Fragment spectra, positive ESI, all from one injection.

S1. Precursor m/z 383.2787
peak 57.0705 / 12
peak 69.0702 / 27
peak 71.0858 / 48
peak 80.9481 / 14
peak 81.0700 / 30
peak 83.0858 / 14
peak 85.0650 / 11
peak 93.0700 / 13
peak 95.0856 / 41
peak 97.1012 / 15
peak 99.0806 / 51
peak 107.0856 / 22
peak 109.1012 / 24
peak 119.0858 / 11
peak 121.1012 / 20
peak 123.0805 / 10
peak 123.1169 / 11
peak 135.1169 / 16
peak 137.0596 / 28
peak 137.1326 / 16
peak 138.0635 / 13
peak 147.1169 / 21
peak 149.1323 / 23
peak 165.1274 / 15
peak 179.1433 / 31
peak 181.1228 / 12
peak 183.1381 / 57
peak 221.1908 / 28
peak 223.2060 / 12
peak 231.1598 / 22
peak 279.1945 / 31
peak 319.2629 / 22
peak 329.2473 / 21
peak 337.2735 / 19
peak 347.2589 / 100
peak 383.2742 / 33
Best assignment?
Fragments: 347.2589 C22H35O3+, 183.1381 C11H19O2+, 99.0806 C6H11O+. Composition C22H39O5+; not identified further. Estimated probability 1.00. RT 5.6 min.

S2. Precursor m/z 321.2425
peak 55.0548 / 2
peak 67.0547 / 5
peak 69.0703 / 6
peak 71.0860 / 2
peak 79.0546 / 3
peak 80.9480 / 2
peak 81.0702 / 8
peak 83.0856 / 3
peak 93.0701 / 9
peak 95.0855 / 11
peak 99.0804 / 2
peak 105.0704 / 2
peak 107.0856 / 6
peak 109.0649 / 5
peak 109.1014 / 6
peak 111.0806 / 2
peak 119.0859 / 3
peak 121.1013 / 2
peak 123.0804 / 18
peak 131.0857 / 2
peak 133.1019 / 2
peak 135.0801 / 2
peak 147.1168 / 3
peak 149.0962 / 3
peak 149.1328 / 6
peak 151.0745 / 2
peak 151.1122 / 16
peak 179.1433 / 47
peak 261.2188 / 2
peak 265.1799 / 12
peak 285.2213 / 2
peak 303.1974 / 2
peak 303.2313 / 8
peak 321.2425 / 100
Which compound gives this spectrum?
Main product ions: 265.1799 C16H25O3+, 179.1433 C12H19O+, 151.1122 C10H15O+, 123.0804 C8H11O+. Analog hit: FA 18:3;O | [M+H-H2O]+ | delta +44.0262 | +C2H4O. Ion formula C20H33O3+. Treat the relationship as a lead only. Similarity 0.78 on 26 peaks. RT 5.7 min.

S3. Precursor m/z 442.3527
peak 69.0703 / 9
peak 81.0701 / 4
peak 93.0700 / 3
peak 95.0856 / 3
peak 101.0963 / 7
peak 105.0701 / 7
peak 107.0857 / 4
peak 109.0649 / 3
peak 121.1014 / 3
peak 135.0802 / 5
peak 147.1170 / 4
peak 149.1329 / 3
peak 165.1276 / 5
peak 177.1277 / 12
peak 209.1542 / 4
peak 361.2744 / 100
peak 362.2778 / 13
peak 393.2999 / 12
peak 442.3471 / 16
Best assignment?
Fragments: 393.2999 C24H41O4+, 361.2744 C23H37O3+, 177.1277 C12H17O+. C25H48NO5+; most likely C25H44O5 as [M+NH4]+. No structure assigned. Estimated probability 0.90. RT 5.7 min.

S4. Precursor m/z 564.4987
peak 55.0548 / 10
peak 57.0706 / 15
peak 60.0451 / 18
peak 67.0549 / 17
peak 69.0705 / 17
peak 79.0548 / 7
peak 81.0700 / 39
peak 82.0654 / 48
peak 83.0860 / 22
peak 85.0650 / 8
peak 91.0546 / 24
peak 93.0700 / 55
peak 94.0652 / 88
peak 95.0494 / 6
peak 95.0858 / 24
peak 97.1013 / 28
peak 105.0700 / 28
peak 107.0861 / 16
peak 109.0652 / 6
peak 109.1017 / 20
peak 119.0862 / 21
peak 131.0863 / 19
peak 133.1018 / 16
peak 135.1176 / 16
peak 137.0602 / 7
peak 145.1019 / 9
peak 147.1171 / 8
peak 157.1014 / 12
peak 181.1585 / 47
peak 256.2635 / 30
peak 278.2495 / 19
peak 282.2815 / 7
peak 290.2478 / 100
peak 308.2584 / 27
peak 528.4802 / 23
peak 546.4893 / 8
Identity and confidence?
Peaks explained: 290.2478 C19H32NO+, 94.0652 C6H8N+, 93.0700 C7H9+, 82.0654 C5H8N+. Composition C35H66NO4+; not identified further. Estimated probability 1.00. RT 5.6 min.

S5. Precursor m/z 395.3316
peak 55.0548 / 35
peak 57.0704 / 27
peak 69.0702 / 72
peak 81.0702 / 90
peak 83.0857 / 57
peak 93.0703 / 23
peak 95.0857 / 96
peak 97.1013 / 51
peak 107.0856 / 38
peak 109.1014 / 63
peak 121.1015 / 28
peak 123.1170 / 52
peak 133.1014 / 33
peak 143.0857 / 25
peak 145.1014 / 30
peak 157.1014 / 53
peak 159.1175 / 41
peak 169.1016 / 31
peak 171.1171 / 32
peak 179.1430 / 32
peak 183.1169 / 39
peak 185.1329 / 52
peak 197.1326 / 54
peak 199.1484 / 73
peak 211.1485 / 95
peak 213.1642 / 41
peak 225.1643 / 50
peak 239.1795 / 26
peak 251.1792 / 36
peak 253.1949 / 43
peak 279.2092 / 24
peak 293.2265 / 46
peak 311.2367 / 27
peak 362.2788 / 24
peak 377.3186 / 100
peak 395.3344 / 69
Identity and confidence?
Unassigned. RT 5.8 min.

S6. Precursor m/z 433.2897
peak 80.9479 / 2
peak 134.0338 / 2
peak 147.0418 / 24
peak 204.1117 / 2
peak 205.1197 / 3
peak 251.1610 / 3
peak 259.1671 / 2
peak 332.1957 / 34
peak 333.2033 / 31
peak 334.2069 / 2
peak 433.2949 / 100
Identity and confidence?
Not annotated. RT 5.7 min.

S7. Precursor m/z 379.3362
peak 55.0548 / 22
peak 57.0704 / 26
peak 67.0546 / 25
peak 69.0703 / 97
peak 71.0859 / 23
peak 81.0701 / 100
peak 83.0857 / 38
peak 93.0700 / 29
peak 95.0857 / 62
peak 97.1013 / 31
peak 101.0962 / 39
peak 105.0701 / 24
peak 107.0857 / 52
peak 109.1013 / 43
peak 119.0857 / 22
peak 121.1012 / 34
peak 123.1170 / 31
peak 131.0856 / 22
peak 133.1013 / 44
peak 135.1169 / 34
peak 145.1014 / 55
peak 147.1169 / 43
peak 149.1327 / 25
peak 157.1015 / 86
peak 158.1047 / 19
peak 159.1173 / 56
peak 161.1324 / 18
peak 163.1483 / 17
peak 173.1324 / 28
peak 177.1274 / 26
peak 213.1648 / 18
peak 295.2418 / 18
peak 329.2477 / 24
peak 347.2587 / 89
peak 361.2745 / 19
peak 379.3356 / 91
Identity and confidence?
Assigned ions: 157.1015 C12H13+, 95.0857 C7H11+, 81.0701 C6H9+, 69.0703 C5H9+. Composition C28H43+; not identified further. Estimated probability 0.96. RT 5.7 min.

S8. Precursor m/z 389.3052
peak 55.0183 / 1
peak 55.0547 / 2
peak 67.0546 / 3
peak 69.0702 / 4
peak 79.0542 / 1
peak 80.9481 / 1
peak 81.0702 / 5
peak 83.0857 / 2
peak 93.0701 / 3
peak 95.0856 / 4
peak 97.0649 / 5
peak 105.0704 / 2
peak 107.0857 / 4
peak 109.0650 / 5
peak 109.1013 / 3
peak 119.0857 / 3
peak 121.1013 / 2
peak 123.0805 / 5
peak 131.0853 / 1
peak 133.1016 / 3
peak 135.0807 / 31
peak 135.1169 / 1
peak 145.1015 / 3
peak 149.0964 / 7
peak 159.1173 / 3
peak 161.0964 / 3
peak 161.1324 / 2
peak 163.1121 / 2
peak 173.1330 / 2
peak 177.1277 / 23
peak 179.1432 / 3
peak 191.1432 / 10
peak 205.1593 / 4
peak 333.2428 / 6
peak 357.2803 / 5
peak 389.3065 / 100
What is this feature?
Fragment formulas: 177.1277 C12H17O+, 135.0807 C9H11O+. Composition C25H41O3+; not identified further. Estimated probability 0.98. RT 5.7 min.

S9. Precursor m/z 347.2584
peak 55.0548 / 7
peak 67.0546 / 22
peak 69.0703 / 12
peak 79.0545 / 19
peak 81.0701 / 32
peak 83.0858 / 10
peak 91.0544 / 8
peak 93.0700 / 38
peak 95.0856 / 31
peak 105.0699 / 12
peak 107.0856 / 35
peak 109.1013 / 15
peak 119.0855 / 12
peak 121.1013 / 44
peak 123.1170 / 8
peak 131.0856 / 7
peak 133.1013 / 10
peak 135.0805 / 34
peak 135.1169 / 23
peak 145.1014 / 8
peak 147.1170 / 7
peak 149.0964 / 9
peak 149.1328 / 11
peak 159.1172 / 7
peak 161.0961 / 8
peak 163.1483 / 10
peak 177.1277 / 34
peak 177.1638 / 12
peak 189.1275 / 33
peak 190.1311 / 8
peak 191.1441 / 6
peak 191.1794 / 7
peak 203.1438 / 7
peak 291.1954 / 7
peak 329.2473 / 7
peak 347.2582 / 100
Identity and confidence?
Fragments: 189.1275 C13H17O+, 177.1277 C12H17O+, 135.0805 C9H11O+, 107.0856 C8H11+, 93.0700 C7H9+, 81.0701 C6H9+. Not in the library, but it fragments like FA 18:4 ethyl ester offset by +42.0106 = +C2H2O. So [M+H]+ of C22H34O3. The link is tentative. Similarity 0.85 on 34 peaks. RT 5.5 min.

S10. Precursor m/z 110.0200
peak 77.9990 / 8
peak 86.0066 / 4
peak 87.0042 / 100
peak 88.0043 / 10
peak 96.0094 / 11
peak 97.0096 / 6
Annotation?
Unassigned. RT 5.8 min.

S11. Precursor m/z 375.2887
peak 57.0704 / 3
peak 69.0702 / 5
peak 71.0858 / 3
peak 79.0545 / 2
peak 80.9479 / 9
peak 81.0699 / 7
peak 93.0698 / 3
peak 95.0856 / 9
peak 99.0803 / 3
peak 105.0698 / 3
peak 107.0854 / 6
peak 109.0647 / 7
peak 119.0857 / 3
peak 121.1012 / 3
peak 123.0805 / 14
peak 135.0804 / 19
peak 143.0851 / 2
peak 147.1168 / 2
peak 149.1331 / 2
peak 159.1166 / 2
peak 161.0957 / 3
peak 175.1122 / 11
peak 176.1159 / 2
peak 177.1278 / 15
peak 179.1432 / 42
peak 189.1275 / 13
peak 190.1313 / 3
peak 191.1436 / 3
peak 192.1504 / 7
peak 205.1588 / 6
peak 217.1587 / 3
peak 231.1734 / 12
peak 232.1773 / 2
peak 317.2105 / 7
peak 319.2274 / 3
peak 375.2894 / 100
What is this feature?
Fragments: 179.1432 C12H19O+, 135.0804 C9H11O+. Composition C24H39O3+; not identified further. Estimated probability 0.98. RT 5.8 min.

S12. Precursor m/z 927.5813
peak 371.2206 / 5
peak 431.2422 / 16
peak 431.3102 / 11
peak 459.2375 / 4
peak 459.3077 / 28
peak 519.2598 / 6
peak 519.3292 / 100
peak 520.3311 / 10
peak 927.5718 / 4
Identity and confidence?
Unknown. RT 5.5 min.

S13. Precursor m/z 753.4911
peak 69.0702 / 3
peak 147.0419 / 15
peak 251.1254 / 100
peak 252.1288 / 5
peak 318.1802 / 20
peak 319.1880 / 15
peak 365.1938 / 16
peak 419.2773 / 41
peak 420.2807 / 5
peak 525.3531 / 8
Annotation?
Unassigned. RT 5.9 min.

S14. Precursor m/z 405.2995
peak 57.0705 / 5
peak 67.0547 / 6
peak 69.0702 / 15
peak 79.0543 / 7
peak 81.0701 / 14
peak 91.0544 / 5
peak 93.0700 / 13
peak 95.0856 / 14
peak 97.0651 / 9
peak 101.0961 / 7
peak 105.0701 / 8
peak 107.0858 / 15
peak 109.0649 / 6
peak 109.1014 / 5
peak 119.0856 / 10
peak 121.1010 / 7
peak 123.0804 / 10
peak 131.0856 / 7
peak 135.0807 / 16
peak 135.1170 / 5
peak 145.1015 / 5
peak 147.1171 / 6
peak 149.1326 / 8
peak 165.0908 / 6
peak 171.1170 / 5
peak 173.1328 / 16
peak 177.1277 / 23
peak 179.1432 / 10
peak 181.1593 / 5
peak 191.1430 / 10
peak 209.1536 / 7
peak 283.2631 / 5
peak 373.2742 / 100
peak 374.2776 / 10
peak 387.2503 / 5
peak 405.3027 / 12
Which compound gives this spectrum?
Fragment formulas: 373.2742 C24H37O3+, 177.1277 C12H17O+, 135.0807 C9H11O+. Composition C25H41O4+; not identified further. Estimated probability 0.99. RT 5.6 min.

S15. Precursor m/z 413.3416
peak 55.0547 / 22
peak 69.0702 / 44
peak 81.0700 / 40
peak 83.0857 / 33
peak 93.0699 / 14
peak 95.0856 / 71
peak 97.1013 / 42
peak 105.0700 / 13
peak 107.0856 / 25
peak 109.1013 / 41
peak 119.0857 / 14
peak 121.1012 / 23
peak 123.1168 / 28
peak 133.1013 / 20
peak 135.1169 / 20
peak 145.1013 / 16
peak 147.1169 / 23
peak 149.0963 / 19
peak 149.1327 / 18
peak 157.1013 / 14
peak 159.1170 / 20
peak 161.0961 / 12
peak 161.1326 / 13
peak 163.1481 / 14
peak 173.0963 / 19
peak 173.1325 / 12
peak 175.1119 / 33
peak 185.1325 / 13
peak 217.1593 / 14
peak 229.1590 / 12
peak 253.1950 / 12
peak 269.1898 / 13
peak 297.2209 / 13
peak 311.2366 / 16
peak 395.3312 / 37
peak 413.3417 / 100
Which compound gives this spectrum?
Fragments: 109.1013 C8H13+, 97.1013 C7H13+, 95.0856 C7H11+, 69.0702 C5H9+. Composition C28H45O2+; not identified further. Estimated probability 1.00. RT 5.8 min.

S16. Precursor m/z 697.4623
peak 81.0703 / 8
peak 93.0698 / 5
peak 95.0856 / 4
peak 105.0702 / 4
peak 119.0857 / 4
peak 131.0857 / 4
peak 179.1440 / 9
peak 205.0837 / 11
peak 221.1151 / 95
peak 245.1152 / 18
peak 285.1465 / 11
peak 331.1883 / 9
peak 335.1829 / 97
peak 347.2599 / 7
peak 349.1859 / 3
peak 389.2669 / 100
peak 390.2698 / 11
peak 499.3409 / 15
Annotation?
No confident match or formula. RT 5.9 min.

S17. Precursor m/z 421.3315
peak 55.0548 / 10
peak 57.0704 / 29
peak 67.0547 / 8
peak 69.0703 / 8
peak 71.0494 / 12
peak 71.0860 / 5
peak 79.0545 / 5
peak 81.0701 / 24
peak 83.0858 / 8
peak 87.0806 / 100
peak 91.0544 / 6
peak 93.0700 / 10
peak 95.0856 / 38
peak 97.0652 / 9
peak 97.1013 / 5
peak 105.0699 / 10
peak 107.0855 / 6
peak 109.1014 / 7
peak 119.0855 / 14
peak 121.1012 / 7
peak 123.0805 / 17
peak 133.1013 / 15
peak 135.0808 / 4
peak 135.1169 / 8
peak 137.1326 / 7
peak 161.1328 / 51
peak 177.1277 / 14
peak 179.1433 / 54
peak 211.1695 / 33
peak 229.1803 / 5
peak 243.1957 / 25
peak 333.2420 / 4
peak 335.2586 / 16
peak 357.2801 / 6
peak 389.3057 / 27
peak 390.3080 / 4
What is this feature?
Composition C26H45O4+; not identified further. Estimated probability 0.99. RT 5.5 min.

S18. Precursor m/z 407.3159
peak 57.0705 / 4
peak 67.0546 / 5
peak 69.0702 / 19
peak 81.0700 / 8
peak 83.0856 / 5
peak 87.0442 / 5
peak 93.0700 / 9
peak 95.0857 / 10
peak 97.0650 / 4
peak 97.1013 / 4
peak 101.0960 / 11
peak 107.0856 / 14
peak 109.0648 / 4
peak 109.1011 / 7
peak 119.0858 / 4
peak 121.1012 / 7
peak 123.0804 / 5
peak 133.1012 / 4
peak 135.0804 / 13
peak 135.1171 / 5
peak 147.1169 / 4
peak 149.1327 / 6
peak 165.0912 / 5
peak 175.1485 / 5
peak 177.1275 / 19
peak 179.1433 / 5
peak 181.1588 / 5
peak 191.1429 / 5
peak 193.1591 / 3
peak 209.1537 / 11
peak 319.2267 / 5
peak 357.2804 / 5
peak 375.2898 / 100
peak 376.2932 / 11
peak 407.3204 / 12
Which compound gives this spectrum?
Main product ions: 375.2898 C24H39O3+, 177.1275 C12H17O+, 107.0856 C8H11+, 69.0702 C5H9+. Composition C25H43O4+; not identified further. Estimated probability 0.97. RT 5.8 min.

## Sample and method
Source given for the study: environmental samples
Mass spectrometer: Q Exactive
Study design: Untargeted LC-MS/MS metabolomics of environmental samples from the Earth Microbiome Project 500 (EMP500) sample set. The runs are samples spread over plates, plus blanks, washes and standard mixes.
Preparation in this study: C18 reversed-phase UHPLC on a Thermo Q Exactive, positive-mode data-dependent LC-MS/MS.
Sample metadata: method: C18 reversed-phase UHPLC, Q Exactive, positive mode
Data set: EMP 500 Metabolomics
